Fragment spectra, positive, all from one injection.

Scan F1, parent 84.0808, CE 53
53.0233 12
56.0499 35 C3H6N+
78.0744 12
84.0809 100 C5H10N+ precursor
Composition C5H10N+; not identified further. May be an in-source fragment. It comes off at 26.8 min.

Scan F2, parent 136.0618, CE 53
60.9092 4
92.0242 6 C4H2N3+
119.0355 20 C5H3N4+
136.0620 100 C5H6N5+ precursor
Composition C5H6N5+; not identified further. It comes off at 26.8 min.

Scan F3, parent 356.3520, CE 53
57.0703 7 C4H9+
70.0655 10 C4H8N+
72.0114 6
72.0809 75 C4H10N+
90.0916 16 C4H12NO+
161.1106 7
194.0509 8
311.2962 13
356.3524 100 C22H46NO2+ precursor
C22H46NO2+; most likely C22H45NO2 as [M+H]+. No structure assigned. Likely class: Fatty Acyls. It comes off at 26.9 min.
Structure candidates for C22H45NO2 [M+H]+, most likely first: 2-(dimethylamino)ethyl octadecanoate, CCCCCCCCCCCCCCCCCC(=O)OCCN(C)C (28%); 1-(dimethylamino)ethyl octadecanoate, CCCCCCCCCCCCCCCCCC(=O)OC(C)N(C)C (4%); none of these (68%)

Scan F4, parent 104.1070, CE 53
58.0655 100 C3H8N+
60.0811 16 C3H10N+
69.0335 3
87.0442 7
104.1071 42 C5H14NO+ precursor
Composition C5H14NO+; not identified further. Likely class: Organonitrogen compounds. It comes off at 26.9 min.

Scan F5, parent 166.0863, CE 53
79.0543 5 C6H7+ from *c1ccccc1
91.0544 7 C7H7+ benzyl/tropylium
93.0700 3 C7H9+ from *Cc1ccccc1
95.0492 11 C6H7O+
103.0544 39 C8H7+
110.0864 3
120.0810 100 C8H10N+ phenylalanine immonium
131.0480 3
166.0857 4 C9H12NO2+ precursor
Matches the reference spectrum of Phenylalanine. Formula C9H11NO2, ion [M+H]+, structure c1(CC(N)C(=O)O)ccccc1. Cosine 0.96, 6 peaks. It comes off at 26.9 min.

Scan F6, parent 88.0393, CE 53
70.0654 52
71.0129 100 C3H3O2+
72.0437 6
88.0397 25 C3H6NO2+ precursor
Composition C3H6NO2+; not identified further. It comes off at 27.0 min.

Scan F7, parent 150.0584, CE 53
56.0499 90 C3H6N+
61.0110 100 C2H5S+
92.0043 31
99.0918 14
102.0548 28 C4H8NO2+
104.0533 75 C4H10NS+
111.9690 15
133.0323 35 C5H9O2S+
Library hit: Methionine; C5H11NO2S; [M+H]+; CSCCC(N)C(=O)O. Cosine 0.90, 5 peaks. It comes off at 27.0 min.

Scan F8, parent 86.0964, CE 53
58.0655 66 C3H8N+
82.0305 23
86.0965 100 C5H12N+ precursor
Composition C5H12N+; not identified further. This ion alone may not settle the call. It comes off at 27.0 min.

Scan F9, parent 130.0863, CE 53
56.0497 3
57.0702 10 C4H9+
70.0289 3
70.0654 3
71.0129 73 C3H3O2+
71.0607 3
74.0966 5 C4H12N+
84.0443 3
84.0808 30 C5H10N+
85.0396 6
86.0602 3
88.0394 100 C3H6NO2+
117.9515 3
130.0865 7 C6H12NO2+ precursor
C6H12NO2+; most likely C6H11NO2 as [M+H]+. No structure assigned. It comes off at 27.1 min.
Structure candidates for C6H11NO2 [M+H]+, most likely first: CC(C)NC(=O)C=CO (in silico) (9%); 3-propoxyprop-2-enamide, CCCOC=CC(N)=O (3%); 3-hydroxy-N-propylprop-2-enamide, CCCNC(=O)C=CO (3%); none of these (85%)

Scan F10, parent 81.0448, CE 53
53.9979 41
54.0343 100 C3H4N+
81.0449 64 C4H5N2+ precursor
C4H5N2+; most likely C4H4N2 as [M+H]+. No structure assigned. It comes off at 27.1 min.
Structure candidates for C4H4N2 [M+H]+, most likely first: Pyrimidine, c1cncnc1 (30%); Pyrazine, c1cnccn1 (17%); Succinonitrile, N#CCCC#N (9%); Pyridazine, c1ccnnc1 (8%); cyclobut-3-ene-1,2-diimine, N=c1ccc1=N (6%); none of these (30%)

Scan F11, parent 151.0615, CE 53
55.0295 6 C2H3N2+
67.0291 2 C3H3N2+
69.0447 3 C3H5N2+
79.0292 2 C4H3N2+
81.0448 3 C4H5N2+
82.0401 4 C3H4N3+
87.0041 2
94.0401 4 C4H4N3+
106.0400 4 C5H4N3+
108.0557 3 C5H6N3+
110.0351 12 C4H4N3O+
124.0508 4 C5H6N3O+
133.0511 7 C6H5N4+
151.0617 100 C6H7N4O+ precursor
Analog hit: Hypoxanthine | O=c1[nH]cnc2[nH]cnc12 | [M+H]+ | delta +14.0157 | +CH2. Likely C6H6N4O, observed as [M+H]+. The link is tentative. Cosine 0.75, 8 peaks. It comes off at 27.1 min.

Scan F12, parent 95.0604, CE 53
54.0343 100 C3H4N+
55.0421 2
Composition C5H7N2+; not identified further. May be an in-source fragment. It comes off at 27.2 min.

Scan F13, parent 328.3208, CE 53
56.0500 5 C3H6N+
57.0703 11 C4H9+
66.9080 5
70.0653 12 C4H8N+
71.0856 5 C5H11+
72.0809 91 C4H10N+
90.0915 16 C4H12NO+
283.2616 24
325.7627 4
328.3207 100 C20H42NO2+ precursor
C20H42NO2+; most likely C20H41NO2 as [M+H]+. No structure assigned. Likely class: Fatty Acyls. It comes off at 27.2 min.
Structure candidates for C20H41NO2 [M+H]+, most likely first: 2-(dimethylamino)ethyl hexadecanoate, CCCCCCCCCCCCCCCC(=O)OCCN(C)C (16%); 1-(dimethylamino)ethyl hexadecanoate, CCCCCCCCCCCCCCCC(=O)OC(C)N(C)C (9%); none of these (75%)

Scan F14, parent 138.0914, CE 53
57.0705 33 C4H9+
103.0545 43 C8H7+
121.0650 100 C8H9O+
138.0918 71 C8H12NO+ precursor
Composition C8H12NO+; not identified further. It comes off at 27.2 min.

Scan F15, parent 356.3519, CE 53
57.0702 16 C4H9+
62.0526 5
66.8910 6
70.0652 8 C4H8N+
71.0854 7 C5H11+
72.0809 75 C4H10N+
76.0009 5
90.0916 22 C4H12NO+
141.1391 6
181.0592 7
311.2939 23 C20H39O2+
356.3528 100 C22H46NO2+ precursor
C22H46NO2+; most likely C22H45NO2 as [M+H]+. No structure assigned. It comes off at 27.3 min.
Structure candidates for C22H45NO2 [M+H]+, most likely first: 2-(dimethylamino)ethyl octadecanoate, CCCCCCCCCCCCCCCCCC(=O)OCCN(C)C (28%); 1-(dimethylamino)ethyl octadecanoate, CCCCCCCCCCCCCCCCCC(=O)OC(C)N(C)C (4%); none of these (68%)

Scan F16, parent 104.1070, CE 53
58.0655 100 C3H8N+
60.0812 9 C3H10N+
69.0337 3
86.0602 3
87.0442 10
104.1071 37 C5H14NO+ precursor
Composition C5H14NO+; not identified further. Likely class: Organonitrogen compounds. It comes off at 27.3 min.

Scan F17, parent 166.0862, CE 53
53.0390 3 C4H5+
77.0390 2
79.0540 4 C6H7+ from *c1ccccc1
91.0544 6 C7H7+ benzyl/tropylium
92.0049 3
93.0702 4 C7H9+ from *Cc1ccccc1
95.0494 9 C6H7O+
103.0545 36 C8H7+
105.0451 3
120.0810 100 C8H10N+ phenylalanine immonium
131.0495 2
166.0856 5 C9H12NO2+ precursor
[M+H]+ of Phenylalanine (C9H11NO2); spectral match. NC(Cc1ccccc1)C(=O)O. Belongs to Carboxylic acids and derivatives. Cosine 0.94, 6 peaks. It comes off at 27.3 min.

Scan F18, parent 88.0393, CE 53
70.0653 47
71.0129 100 C3H3O2+
71.0492 6
88.0394 25 C3H6NO2+ precursor
Composition C3H6NO2+; not identified further. It comes off at 27.3 min.

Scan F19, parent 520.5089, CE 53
55.0547 16 C4H7+
67.0545 20 C5H7+
79.0543 20 C6H7+
82.0652 11 C5H8N+
85.0965 8
91.9993 15
92.0046 21
95.0854 7 C7H11+
104.9936 7
264.2686 18 C18H34N+
319.9792 9
466.1826 9
520.5093 100 C34H66NO2+ precursor
Lipid: Cer 18:1;O2/16:0 (C34H67NO3, [M+H-H2O]+). It comes off at 27.3 min.

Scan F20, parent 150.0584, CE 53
56.0499 100 C3H6N+
61.0110 72 C2H5S+
85.0153 11
87.0263 13 C4H7S+
92.0028 32
104.0529 55 C4H10NS+
133.0318 46 C5H9O2S+
Putatively Methionine (C5H11NO2S, [M+H]+): CSCCC(N)C(=O)O. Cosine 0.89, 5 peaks. It comes off at 27.4 min.

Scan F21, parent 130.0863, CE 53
56.0498 2
57.0702 10 C4H9+
70.0288 5 C3H4NO+
70.0653 5 C4H8N+
71.0129 82 C3H3O2+
74.0963 9 C4H12N+
84.0446 3
84.0809 26 C5H10N+
85.0396 5
88.0394 100 C3H6NO2+
92.0044 3
112.0758 4
118.1609 3
130.0865 8 C6H12NO2+ precursor
Composition C6H12NO2+; not identified further. It comes off at 27.4 min.

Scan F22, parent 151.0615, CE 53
55.0295 7 C2H3N2+
67.0292 3 C3H3N2+
69.0449 4 C3H5N2+
79.0293 2 C4H3N2+
81.0448 2 C4H5N2+
82.0400 5 C3H4N3+
94.0402 5 C4H4N3+
106.0401 4 C5H4N3+
108.0556 3 C5H6N3+
110.0351 11 C4H4N3O+
113.9641 2
124.0507 4 C5H6N3O+
133.0512 7 C6H5N4+
151.0617 100 C6H7N4O+ precursor
Composition C6H7N4O+; not identified further. Likely class: Imidazopyrimidines. It comes off at 27.5 min.

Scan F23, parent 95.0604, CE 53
54.0343 100 C3H4N+
55.0421 3
Composition C5H7N2+; not identified further. It comes off at 27.5 min.

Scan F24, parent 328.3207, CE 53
55.0544 5 C4H7+
56.0499 4 C3H6N+
57.0703 15 C4H9+
63.9740 3
67.0545 5 C5H7+
70.0654 10 C4H8N+
72.0809 88 C4H10N+
90.0915 18 C4H12NO+
116.9168 4
165.1554 5
283.2635 19 C18H35O2+
328.3212 100 C20H42NO2+ precursor
C20H42NO2+; most likely C20H41NO2 as [M+H]+. No structure assigned. Likely class: Fatty Acyls. It comes off at 27.5 min.
Structure candidates for C20H41NO2 [M+H]+, most likely first: 2-(dimethylamino)ethyl hexadecanoate, CCCCCCCCCCCCCCCC(=O)OCCN(C)C (16%); 1-(dimethylamino)ethyl hexadecanoate, CCCCCCCCCCCCCCCC(=O)OC(C)N(C)C (9%); none of these (75%)

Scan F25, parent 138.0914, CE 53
91.0542 24 C7H7+
95.0491 26 C6H7O+
121.0649 100 C8H9O+
126.9190 25
138.0916 38 C8H12NO+ precursor
Composition C8H12NO+; not identified further. It comes off at 27.6 min.

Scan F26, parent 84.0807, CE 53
56.0499 32 C3H6N+
72.8876 12
84.0808 100 C5H10N+ precursor
Composition C5H10N+; not identified further. May be an in-source fragment. It comes off at 27.6 min.

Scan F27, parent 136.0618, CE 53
50.9304 3
67.0295 4 C3H3N2+
91.9998 4
92.0048 4
92.0243 6 C4H2N3+
119.0353 25 C5H3N4+
136.0619 100 C5H6N5+ precursor
Composition C5H6N5+; not identified further. Likely class: Imidazopyrimidines. It comes off at 27.6 min.

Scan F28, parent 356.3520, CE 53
57.0703 9 C4H9+
67.0545 6 C5H7+
70.0652 13 C4H8N+
72.0809 87 C4H10N+
85.8862 6
90.0915 23 C4H12NO+
113.1079 5
163.0784 5
311.2938 6 C20H39O2+
320.3596 6
327.9108 6
356.3526 100 C22H46NO2+ precursor
C22H46NO2+; most likely C22H45NO2 as [M+H]+. No structure assigned. Likely class: Fatty Acyls. It comes off at 27.7 min.
Structure candidates for C22H45NO2 [M+H]+, most likely first: 2-(dimethylamino)ethyl octadecanoate, CCCCCCCCCCCCCCCCCC(=O)OCCN(C)C (28%); 1-(dimethylamino)ethyl octadecanoate, CCCCCCCCCCCCCCCCCC(=O)OC(C)N(C)C (4%); none of these (68%)

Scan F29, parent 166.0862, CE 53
51.0232 2
79.0545 3 C6H7+ from *c1ccccc1
90.9920 2
91.0544 6 C7H7+ benzyl/tropylium
93.0701 5 C7H9+ from *Cc1ccccc1
95.0492 9 C6H7O+
99.0788 2
103.0544 38 C8H7+
120.0809 100 C8H10N+ phenylalanine immonium
121.0657 2
131.0493 3
148.0761 3
Phenylalanine, C9H11NO2, [M+H]+, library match (level 2). SMILES c1ccc(CC(N)C(=O)O)cc1. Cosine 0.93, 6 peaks. It comes off at 27.7 min.

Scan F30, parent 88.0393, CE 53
56.9520 7
70.0652 37
71.0129 100 C3H3O2+
88.0393 27 C3H6NO2+ precursor
Composition C3H6NO2+; not identified further. It comes off at 27.7 min.

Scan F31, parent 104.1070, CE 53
58.0655 100 C3H8N+
60.0811 16 C3H10N+
69.0336 2
87.0441 8
104.1070 42 C5H14NO+ precursor
Composition C5H14NO+; not identified further. Likely class: Organonitrogen compounds. It comes off at 27.7 min.

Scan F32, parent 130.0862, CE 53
56.0499 2
57.0702 8 C4H9+
70.0287 2
71.0129 84 C3H3O2+
72.0444 2
74.0964 8 C4H12N+
84.0444 5 C4H6NO+
84.0808 22 C5H10N+
85.0397 5
88.0394 100 C3H6NO2+
92.0031 3
130.0862 8 C6H12NO2+ precursor
Composition C6H12NO2+; not identified further. It comes off at 27.8 min.

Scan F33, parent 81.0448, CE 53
53.9979 46
54.0342 100 C3H4N+
67.0292 2
81.0448 61 C4H5N2+ precursor
C4H5N2+; most likely C4H4N2 as [M+H]+. No structure assigned. It comes off at 27.9 min.
Structure candidates for C4H4N2 [M+H]+, most likely first: Pyrimidine, c1cncnc1 (30%); Pyrazine, c1cnccn1 (17%); Succinonitrile, N#CCCC#N (9%); Pyridazine, c1ccnnc1 (8%); cyclobut-3-ene-1,2-diimine, N=c1ccc1=N (6%); none of these (30%)

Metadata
Acquired on: Thermo Q Exactive Orbitrap
Sample: run type: pooled QC; sample source: Quality Control; material: Duodenum; chromatography: HILIC; Merck SeQuant ZIC-HILIC (150 x 2.1 mm, 5 µm)
Title: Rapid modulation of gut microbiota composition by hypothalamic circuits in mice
